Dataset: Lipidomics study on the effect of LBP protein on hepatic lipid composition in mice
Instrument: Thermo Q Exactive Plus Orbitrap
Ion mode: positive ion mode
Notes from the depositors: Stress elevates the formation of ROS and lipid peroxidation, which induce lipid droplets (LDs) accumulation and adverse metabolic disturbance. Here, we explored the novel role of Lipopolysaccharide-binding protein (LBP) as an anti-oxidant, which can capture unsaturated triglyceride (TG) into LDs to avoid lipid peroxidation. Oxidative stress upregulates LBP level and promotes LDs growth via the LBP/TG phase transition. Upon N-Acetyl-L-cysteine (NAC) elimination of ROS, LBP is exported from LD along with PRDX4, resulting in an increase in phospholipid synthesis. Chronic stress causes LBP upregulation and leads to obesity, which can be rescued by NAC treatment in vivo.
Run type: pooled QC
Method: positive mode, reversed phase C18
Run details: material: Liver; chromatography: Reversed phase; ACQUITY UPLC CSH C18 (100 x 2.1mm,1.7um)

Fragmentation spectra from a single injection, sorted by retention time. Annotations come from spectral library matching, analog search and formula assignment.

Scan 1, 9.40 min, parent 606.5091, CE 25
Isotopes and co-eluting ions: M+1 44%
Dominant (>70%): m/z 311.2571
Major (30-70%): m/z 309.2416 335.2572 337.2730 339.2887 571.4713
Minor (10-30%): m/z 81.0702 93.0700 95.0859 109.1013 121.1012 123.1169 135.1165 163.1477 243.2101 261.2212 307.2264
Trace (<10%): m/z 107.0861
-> Level 3: DG 34:4 | C37H64O5 | [M+NH4]+. Only the total of carbons and double bonds is known.
Peaks:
571.4713 C37H63O4+ (loss of H2O + NH3)
339.2887 C21H39O3+
337.2730 C21H37O3+
307.2264 C19H31O3+
261.2212 C18H29O+
163.1477 C12H19+
135.1165 C10H15+
123.1169 C9H15+
121.1012 C9H13+
109.1013 C8H13+
107.0861 C8H11+
95.0859 C7H11+
93.0700 C7H9+
81.0702 C6H9+

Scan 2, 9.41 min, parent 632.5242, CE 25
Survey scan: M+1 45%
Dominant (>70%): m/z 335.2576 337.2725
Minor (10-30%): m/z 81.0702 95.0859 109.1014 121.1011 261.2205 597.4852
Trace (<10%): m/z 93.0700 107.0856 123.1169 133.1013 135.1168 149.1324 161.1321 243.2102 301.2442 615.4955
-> DG 18:2_18:3, C39H66O5, [M+NH4]+; diacylglycerol by its class-specific fragments.
Peaks:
335.2576 C21H35O3+
243.2102 C18H27+
161.1321 C12H17+
149.1324 C11H17+
135.1168 C10H15+
133.1013 C10H13+
123.1169 C9H15+
121.1011 C9H13+
109.1014 C8H13+
107.0856 C8H11+
95.0859 C7H11+
93.0700 C7H9+
81.0702 C6H9+

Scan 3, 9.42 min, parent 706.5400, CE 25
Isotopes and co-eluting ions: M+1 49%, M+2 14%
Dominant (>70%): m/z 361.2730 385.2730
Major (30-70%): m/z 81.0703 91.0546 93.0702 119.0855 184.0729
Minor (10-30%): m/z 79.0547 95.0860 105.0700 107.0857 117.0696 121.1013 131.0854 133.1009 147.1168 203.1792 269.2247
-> Tentative: DG 20:4_22:6 (C45H68O5, [M+NH4]+). Chain lengths come from the fragments; sn-positions and double-bond positions are open.
Peaks:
385.2730 C25H37O3+
361.2730 C23H37O3+
203.1792 C15H23+
184.0729 C9H12O4+•
147.1168 C11H15+
133.1009 C10H13+
131.0854 C10H11+
121.1013 C9H13+
119.0855 C9H11+
117.0696 C9H9+
107.0857 C8H11+
105.0700 C8H9+

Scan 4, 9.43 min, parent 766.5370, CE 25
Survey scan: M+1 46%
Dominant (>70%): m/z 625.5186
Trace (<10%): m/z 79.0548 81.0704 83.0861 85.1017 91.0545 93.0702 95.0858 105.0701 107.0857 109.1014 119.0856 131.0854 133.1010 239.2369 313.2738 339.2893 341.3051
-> Fragments are those of a phosphatidylethanolamine. Mass fits PE 38:5, C43H76NO8P, as [M+H]+. Sum composition; the individual chains are not resolved.
Peaks:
341.3051 C21H41O3+
95.0858 C7H11+
81.0704 C6H9+

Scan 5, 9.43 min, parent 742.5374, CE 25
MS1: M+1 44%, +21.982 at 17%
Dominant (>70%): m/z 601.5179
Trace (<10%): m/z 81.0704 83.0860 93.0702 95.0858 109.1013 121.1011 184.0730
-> Ion formula C41H77NO8P+; adduct and structure open. Likely class: Glycerophospholipids. Confidence 1.00.
Peaks:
601.5179 C39H69O4+ (loss of C2H8NO4P)
184.0730 C5H15NO4P+
95.0858 C7H11+
81.0704 C6H9+

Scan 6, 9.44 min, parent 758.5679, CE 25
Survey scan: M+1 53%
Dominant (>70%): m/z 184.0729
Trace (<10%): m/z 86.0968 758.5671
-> Lipid PC 34:2 (C42H80NO8P, [M+H]+); chains and positions are not fixed. Confidence 0.99.
Peaks:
758.5671 C42H81NO8P+ precursor
184.0729 C5H15NO4P+

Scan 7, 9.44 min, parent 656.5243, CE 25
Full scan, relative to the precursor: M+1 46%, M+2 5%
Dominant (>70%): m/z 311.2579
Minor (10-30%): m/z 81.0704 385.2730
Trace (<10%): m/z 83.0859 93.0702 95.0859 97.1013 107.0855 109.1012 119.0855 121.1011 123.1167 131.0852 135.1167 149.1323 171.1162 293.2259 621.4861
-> diacylglycerol; DG 16:1_22:6; C41H66O5; [M+NH4]+.
Peaks:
385.2730 C25H37O3+
311.2579 C19H35O3+
293.2259 C22H29+
149.1323 C11H17+
135.1167 C10H15+
131.0852 C10H11+
123.1167 C9H15+
121.1011 C9H13+
119.0855 C9H11+
109.1012 C8H13+
107.0855 C8H11+
97.1013 C7H13+
95.0859 C7H11+
93.0702 C7H9+
83.0859 C6H11+
81.0704 C6H9+

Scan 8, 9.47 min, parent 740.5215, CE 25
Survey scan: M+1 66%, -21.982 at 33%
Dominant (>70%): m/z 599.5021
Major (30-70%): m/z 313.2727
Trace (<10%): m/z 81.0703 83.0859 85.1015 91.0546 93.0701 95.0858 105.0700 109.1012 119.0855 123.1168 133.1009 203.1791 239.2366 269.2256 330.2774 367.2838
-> Lipid: PE 36:4 (C41H74NO8P, [M+H]+).
Peaks:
599.5021 C39H67O4+ (loss of C2H8NO4P)
239.2366 C16H31O+
203.1791 C15H23+
133.1009 C10H13+
119.0855 C9H11+
109.1012 C8H13+
105.0700 C8H9+
95.0858 C7H11+
91.0546 C7H7+
81.0703 C6H9+
